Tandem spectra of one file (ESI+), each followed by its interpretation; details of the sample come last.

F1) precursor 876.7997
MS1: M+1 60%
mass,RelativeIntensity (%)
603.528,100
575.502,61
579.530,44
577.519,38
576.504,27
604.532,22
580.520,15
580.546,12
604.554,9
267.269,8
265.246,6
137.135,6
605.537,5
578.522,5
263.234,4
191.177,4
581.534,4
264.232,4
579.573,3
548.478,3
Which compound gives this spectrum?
Ion formula C55H106NO6+; adduct and structure open. Likely class: Glycerolipids. Confidence 1.00. Eluted at 8.9 min. Collision energy 20.
Peak assignments: 604.554 C35H74NO6+ | 579.530 C37H71O4+ | 577.519 C37H69O4+ | 575.502 C37H67O4+ | 267.269 C18H35O+ | 191.177 C14H23+

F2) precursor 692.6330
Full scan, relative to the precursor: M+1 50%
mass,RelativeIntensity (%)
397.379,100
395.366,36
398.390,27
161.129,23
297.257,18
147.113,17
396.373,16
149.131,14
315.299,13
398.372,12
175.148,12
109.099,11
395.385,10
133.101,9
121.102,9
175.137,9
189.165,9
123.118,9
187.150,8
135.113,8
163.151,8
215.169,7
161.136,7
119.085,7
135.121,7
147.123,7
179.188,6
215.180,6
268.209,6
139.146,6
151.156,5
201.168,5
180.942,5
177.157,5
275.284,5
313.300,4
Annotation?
Ion C47H82NO2+, likely [M+NH4]+ of C47H78O2; structure open. Likely class: Steroids and steroid derivatives. Confidence 0.95. Eluted at 8.9 min. Collision energy 20.
Peak assignments: 397.379 C29H49+ | 395.385 C26H51O2+ | 395.366 C29H47+ | 297.257 C22H33+ | 215.180 C16H23+ | 189.165 C14H21+ | 187.150 C14H19+ | 175.148 C13H19+ | 133.101 C10H13+ | 123.118 C9H15+ | 121.102 C9H13+ | 119.085 C9H11+
Ranked candidates for C47H78O2 [M+NH4]+: CCCCCC=CCC=CCC=CCCCCC(=O)OC1CCC2(C)C(=CCC3C2CCC2(C)C(C(C)CCC(CC)C(C)C)CCC32)C1 0.10 | SE 29:1/18:3, CCC=CCC=CCC=CCCCCCCCC(=O)OC1CCC2(C)C(=CCC3C2CCC2(C)C(C(C)CCC(CC)C(C)C)CCC32)C1 0.07 | CCC=CCC=CCC=CCCCCCCCCC(=O)OC1CCC2(C)C(=CCC3C2CCC2(C)C(C(C)CCC(C)C(C)C)CCC32)C1 0.06 | none of these 0.77

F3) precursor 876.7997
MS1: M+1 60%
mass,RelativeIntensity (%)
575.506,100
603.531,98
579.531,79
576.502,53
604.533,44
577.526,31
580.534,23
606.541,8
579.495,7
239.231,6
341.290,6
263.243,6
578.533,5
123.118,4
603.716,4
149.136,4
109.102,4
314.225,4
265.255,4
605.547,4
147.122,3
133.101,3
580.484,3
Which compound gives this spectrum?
Ion formula C55H106NO6+; adduct and structure open. Confidence 1.00. Eluted at 8.9 min. Collision energy 20.
Peak assignments: 606.541 C38H72NO4+ | 603.531 C39H71O4+ | 579.531 C37H71O4+ | 579.495 C36H67O5+ | 576.502 C36H66NO4+ | 575.506 C37H67O4+ | 123.118 C9H15+

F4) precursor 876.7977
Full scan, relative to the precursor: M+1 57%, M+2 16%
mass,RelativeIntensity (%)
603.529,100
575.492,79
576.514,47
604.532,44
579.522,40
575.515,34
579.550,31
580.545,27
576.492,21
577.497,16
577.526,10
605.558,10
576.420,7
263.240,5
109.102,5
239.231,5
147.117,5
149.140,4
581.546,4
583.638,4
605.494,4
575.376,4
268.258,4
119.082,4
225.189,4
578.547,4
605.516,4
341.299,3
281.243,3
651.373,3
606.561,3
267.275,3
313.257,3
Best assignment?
Ion formula C55H106NO6+; adduct and structure open. Likely class: Glycerolipids. Confidence 0.95. Eluted at 8.9 min. Collision energy 20.
Peak assignments: 603.529 C39H71O4+ | 263.240 C18H31O+ | 147.117 C11H15+ | 109.102 C8H13+

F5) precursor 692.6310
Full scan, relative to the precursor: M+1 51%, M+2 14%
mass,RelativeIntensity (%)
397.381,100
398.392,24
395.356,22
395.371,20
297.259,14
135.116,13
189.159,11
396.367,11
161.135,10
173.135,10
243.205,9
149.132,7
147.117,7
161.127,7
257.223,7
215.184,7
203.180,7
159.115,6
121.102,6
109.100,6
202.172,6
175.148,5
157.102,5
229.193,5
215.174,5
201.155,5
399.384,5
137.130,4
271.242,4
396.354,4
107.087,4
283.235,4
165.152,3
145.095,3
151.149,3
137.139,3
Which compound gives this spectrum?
Ion formula C47H82NO2+; adduct and structure open. Likely class: Steroids and steroid derivatives. Confidence 0.99. Eluted at 8.9 min. Collision energy 20.
Peak assignments: 397.381 C29H49+ | 396.367 C28H46N+ | 395.371 C29H47+ | 297.259 C22H33+ | 271.242 C20H31+ | 229.193 C17H25+ | 203.180 C15H23+ | 175.148 C13H19+ | 157.102 C12H13+ | 149.132 C11H17+ | 147.117 C11H15+ | 135.116 C10H15+ | 121.102 C9H13+ | 109.100 C8H13+

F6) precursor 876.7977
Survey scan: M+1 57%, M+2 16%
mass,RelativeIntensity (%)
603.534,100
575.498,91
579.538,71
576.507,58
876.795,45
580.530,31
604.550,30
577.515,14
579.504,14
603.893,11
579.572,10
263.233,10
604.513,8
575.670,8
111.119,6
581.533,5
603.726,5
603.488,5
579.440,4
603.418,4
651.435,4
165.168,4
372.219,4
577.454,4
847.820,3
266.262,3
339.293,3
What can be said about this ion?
Ion formula C55H106NO6+; adduct and structure open. Likely class: Glycerolipids. Confidence 1.00. Eluted at 8.9 min. Collision energy 20.
Peak assignments: 876.795 C55H106NO6+ precursor | 604.550 C35H74NO6+ | 603.534 C39H71O4+ | 580.530 C36H70NO4+ | 579.572 C38H75O3+ | 579.538 C37H71O4+ | 579.504 C36H67O5+ | 577.515 C37H69O4+ | 575.498 C37H67O4+

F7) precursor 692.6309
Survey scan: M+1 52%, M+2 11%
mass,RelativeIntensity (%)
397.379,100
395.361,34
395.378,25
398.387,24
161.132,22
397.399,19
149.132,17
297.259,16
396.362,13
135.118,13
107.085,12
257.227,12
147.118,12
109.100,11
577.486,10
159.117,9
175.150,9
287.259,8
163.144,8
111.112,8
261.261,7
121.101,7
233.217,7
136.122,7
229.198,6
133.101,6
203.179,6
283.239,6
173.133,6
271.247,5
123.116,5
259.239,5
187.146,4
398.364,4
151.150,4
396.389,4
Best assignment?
Ion formula C47H82NO2+; adduct and structure open. Likely class: Steroids and steroid derivatives. Confidence 0.98. Eluted at 8.9 min. Collision energy 20.
Peak assignments: 397.379 C29H49+ | 297.259 C22H33+ | 283.239 C21H31+ | 257.227 C19H29+ | 203.179 C15H23+ | 187.146 C14H19+ | 175.150 C13H19+ | 173.133 C13H17+ | 161.132 C12H17+ | 159.117 C12H15+ | 149.132 C11H17+ | 147.118 C11H15+ | 135.118 C10H15+ | 133.101 C10H13+ | 123.116 C9H15+ | 121.101 C9H13+ | 109.100 C8H13+ | 107.085 C8H11+

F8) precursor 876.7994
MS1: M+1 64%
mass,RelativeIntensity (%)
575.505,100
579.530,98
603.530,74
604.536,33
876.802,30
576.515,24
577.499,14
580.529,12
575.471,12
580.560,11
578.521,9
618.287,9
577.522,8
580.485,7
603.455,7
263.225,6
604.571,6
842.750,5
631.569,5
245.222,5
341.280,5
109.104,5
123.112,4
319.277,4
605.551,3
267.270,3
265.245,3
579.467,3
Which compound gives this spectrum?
Ion formula C55H106NO6+; adduct and structure open. Likely class: Glycerolipids. Confidence 0.99. Eluted at 8.9 min. Collision energy 20.
Peak assignments: 876.802 C55H106NO6+ precursor | 631.569 C41H75O4+ | 604.571 C39H74NO3+ | 603.530 C39H71O4+ | 580.560 C37H74NO3+ | 580.529 C36H70NO4+ | 579.530 C37H71O4+ | 577.522 C37H69O4+ | 576.515 C33H70NO6+ | 575.505 C37H67O4+

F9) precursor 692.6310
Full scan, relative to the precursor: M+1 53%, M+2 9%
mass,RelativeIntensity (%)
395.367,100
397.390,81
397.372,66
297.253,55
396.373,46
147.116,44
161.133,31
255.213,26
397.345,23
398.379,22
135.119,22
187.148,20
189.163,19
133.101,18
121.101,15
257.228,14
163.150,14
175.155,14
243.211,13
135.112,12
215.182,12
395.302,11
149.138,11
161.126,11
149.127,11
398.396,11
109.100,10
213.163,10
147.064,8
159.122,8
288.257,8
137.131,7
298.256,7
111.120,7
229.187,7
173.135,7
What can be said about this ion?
Ion formula C47H82NO2+; adduct and structure open. Likely class: Steroids and steroid derivatives. Confidence 0.91. Eluted at 9.0 min. Collision energy 20.
Peak assignments: 398.379 C28H48N+ | 397.345 C28H45O+ | 395.367 C29H47+ | 257.228 C19H29+ | 255.213 C19H27+ | 243.211 C18H27+ | 213.163 C16H21+ | 189.163 C14H21+ | 187.148 C14H19+ | 163.150 C12H19+ | 161.133 C12H17+ | 147.116 C11H15+ | 137.131 C10H17+ | 133.101 C10H13+ | 121.101 C9H13+ | 109.100 C8H13+

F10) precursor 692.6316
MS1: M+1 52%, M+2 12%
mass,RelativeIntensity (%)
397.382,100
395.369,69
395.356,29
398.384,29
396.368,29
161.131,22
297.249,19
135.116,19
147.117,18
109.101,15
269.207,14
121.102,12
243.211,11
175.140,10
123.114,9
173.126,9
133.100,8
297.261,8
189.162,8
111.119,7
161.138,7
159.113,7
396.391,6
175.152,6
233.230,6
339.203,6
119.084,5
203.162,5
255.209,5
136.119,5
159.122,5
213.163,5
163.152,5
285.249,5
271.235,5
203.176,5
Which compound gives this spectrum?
Ion formula C47H82NO2+; adduct and structure open. Likely class: Steroids and steroid derivatives. Confidence 0.99. Eluted at 9.0 min. Collision energy 20.
Peak assignments: 397.382 C29H49+ | 395.369 C29H47+ | 297.261 C22H33+ | 255.209 C19H27+ | 243.211 C18H27+ | 213.163 C16H21+ | 189.162 C14H21+ | 161.131 C12H17+ | 147.117 C11H15+ | 135.116 C10H15+ | 133.100 C10H13+ | 121.102 C9H13+ | 119.084 C9H11+ | 111.119 C8H15+ | 109.101 C8H13+

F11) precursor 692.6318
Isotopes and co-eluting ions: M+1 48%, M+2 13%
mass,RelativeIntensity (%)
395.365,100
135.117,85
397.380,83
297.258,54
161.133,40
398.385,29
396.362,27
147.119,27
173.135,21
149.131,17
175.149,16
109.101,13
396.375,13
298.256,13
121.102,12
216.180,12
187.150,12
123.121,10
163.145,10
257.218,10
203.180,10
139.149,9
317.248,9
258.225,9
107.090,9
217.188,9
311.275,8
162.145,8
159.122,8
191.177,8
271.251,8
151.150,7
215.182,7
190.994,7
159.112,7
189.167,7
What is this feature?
Ion formula C47H82NO2+; adduct and structure open. Likely class: Steroids and steroid derivatives. Confidence 0.99. Eluted at 9.0 min. Collision energy 20.
Peak assignments: 397.380 C29H49+ | 396.362 C28H46N+ | 395.365 C29H47+ | 317.248 C21H33O2+ | 311.275 C23H35+ | 298.256 C21H32N+ | 297.258 C22H33+ | 258.225 C18H28N+ | 203.180 C15H23+ | 175.149 C13H19+ | 161.133 C12H17+ | 149.131 C11H17+ | 147.119 C11H15+ | 139.149 C10H19+ | 135.117 C10H15+ | 121.102 C9H13+ | 109.101 C8H13+

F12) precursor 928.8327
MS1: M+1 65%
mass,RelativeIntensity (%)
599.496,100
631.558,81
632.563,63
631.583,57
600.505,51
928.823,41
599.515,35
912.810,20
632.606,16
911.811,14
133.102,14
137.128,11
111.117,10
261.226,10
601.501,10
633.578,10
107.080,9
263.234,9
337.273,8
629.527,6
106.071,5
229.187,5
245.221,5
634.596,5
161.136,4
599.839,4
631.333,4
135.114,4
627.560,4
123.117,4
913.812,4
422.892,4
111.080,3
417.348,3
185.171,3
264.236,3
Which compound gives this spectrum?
Ion formula C59H110NO6+; adduct and structure open. Likely class: Glycerolipids. Confidence 0.98. Eluted at 9.1 min. Collision energy 20.
Peak assignments: 928.823 C59H110NO6+ precursor | 912.810 C58H106NO6+ | 911.811 C59H107O6+ | 633.578 C41H77O4+ | 632.563 C40H74NO4+ | 631.583 C38H79O6+ | 627.560 C38H75O6+ | 600.505 C38H66NO4+ | 337.273 C21H37O3+ | 263.234 C18H31O+ | 133.102 C10H13+ | 111.117 C8H15+

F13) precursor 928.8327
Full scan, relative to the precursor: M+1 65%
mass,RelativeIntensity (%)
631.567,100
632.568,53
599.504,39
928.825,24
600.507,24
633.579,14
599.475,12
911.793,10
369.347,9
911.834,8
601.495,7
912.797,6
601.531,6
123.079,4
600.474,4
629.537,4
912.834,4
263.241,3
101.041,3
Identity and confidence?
Ion formula C59H110NO6+; adduct and structure open. Likely class: Glycerolipids. Confidence 0.98. Eluted at 9.1 min. Collision energy 20.
Peak assignments: 928.825 C59H110NO6+ precursor | 912.797 C58H106NO6+ | 633.579 C41H77O4+ | 632.568 C40H74NO4+ | 631.567 C41H75O4+ | 599.504 C39H67O4+ | 123.079 C8H11O+

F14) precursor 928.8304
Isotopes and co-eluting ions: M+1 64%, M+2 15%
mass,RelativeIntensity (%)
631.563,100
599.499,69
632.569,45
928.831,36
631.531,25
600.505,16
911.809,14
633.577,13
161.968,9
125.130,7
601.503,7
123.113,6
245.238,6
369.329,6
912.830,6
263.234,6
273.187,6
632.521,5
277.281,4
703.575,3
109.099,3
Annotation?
triacylglycerol; TG 56:4; C59H106O6; [M+NH4]+. Eluted at 9.1 min. Collision energy 20.
Peak assignments: 928.831 C59H110NO6+ precursor | 911.809 C59H107O6+ | 633.577 C41H77O4+ | 632.521 C39H70NO5+ | 631.563 C41H75O4+ | 631.531 C40H71O5+ | 599.499 C39H67O4+ | 273.187 C18H25O2+ | 263.234 C18H31O+

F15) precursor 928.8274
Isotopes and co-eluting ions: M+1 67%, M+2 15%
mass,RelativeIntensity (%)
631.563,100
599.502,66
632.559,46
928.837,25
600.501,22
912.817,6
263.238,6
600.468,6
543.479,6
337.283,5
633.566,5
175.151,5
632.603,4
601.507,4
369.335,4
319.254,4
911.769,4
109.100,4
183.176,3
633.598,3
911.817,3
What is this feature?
Ion formula C59H110NO6+; adduct and structure open. Likely class: Glycerolipids. Confidence 0.98. Eluted at 9.1 min. Collision energy 20.
Peak assignments: 928.837 C59H110NO6+ precursor | 632.603 C41H78NO3+ | 632.559 C40H74NO4+ | 631.563 C41H75O4+ | 600.501 C38H66NO4+ | 599.502 C39H67O4+ | 543.479 C36H63O3+ | 369.335 C23H45O3+ | 263.238 C18H31O+

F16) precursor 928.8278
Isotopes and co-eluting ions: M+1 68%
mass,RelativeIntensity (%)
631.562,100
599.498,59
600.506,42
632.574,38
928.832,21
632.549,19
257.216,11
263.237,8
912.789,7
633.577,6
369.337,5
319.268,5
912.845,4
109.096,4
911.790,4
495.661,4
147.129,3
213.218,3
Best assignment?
[M+NH4]+ of TG 56:4, C59H106O6 (rule-based lipid annotation). Eluted at 9.1 min. Collision energy 20.
Peak assignments: 928.832 C59H110NO6+ precursor | 631.562 C41H75O4+ | 599.498 C39H67O4+ | 369.337 C23H45O3+ | 263.237 C18H31O+

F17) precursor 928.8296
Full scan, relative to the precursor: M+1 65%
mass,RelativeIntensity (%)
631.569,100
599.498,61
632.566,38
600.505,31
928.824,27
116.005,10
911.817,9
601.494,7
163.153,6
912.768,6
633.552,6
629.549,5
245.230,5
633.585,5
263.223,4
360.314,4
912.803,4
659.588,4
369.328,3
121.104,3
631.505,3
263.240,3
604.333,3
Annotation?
Ion formula C59H110NO6+; adduct and structure open. Likely class: Glycerolipids. Confidence 0.98. Eluted at 9.1 min. Collision energy 20.
Peak assignments: 928.824 C59H110NO6+ precursor | 633.585 C41H77O4+ | 633.552 C40H73O5+ | 632.566 C40H74NO4+ | 631.569 C41H75O4+ | 629.549 C41H73O4+ | 600.505 C38H66NO4+ | 599.498 C39H67O4+ | 263.223 C14H31O4+

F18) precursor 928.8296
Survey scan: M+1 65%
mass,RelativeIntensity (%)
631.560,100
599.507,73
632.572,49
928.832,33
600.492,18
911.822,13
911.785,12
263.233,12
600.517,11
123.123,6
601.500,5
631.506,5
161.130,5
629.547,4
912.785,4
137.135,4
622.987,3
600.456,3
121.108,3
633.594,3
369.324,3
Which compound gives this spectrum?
Lipid: TG 56:4 (C59H106O6, [M+NH4]+). Eluted at 9.1 min. Collision energy 20.
Peak assignments: 928.832 C59H110NO6+ precursor | 631.560 C41H75O4+ | 600.517 C35H70NO6+ | 600.492 C38H66NO4+ | 599.507 C39H67O4+

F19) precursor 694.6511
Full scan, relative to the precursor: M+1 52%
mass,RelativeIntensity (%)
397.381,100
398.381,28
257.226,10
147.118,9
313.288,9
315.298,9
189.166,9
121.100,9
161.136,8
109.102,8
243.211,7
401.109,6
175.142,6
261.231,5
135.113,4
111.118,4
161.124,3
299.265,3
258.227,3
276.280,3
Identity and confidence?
Ion formula C47H84NO2+; adduct and structure open. Likely class: Steroids and steroid derivatives. Confidence 0.92. Eluted at 9.3 min. Collision energy 20.
Peak assignments: 398.381 C28H48N+ | 397.381 C29H49+ | 313.288 C23H37+ | 257.226 C19H29+ | 243.211 C18H27+ | 147.118 C11H15+ | 121.100 C9H13+ | 109.102 C8H13+

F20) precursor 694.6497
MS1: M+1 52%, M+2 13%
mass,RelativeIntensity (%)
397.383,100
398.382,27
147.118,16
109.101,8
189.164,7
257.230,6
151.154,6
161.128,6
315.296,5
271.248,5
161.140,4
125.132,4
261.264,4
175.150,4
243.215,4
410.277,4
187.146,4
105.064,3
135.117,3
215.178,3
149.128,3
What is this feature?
Ion formula C47H84NO2+; adduct and structure open. Likely class: Steroids and steroid derivatives. Confidence 0.99. Eluted at 9.4 min. Collision energy 20.
Peak assignments: 398.382 C28H48N+ | 397.383 C29H49+ | 189.164 C14H21+ | 175.150 C13H19+ | 147.118 C11H15+ | 125.132 C9H17+ | 109.101 C8H13+

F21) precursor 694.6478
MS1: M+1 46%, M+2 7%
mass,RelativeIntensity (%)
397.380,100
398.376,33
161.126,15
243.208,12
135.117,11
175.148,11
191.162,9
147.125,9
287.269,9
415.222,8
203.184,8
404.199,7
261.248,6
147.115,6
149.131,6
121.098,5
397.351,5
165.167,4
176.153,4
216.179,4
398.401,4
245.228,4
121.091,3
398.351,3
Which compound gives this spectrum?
Ion formula C47H84NO2+; adduct and structure open. Likely class: Steroids and steroid derivatives. Confidence 0.98. Eluted at 9.4 min. Collision energy 20.
Peak assignments: 398.376 C28H48N+ | 397.380 C29H49+ | 243.208 C18H27+ | 175.148 C13H19+ | 135.117 C10H15+

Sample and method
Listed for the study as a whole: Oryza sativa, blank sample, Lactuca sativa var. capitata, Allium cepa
Mass spectrometer: Waters Xevo G2 Q-Tof
Sample: organism: Allium cepa; tissue: leaf, stem; growth med: soil (promix and vermiculite); cultivar: Fresh red
Title: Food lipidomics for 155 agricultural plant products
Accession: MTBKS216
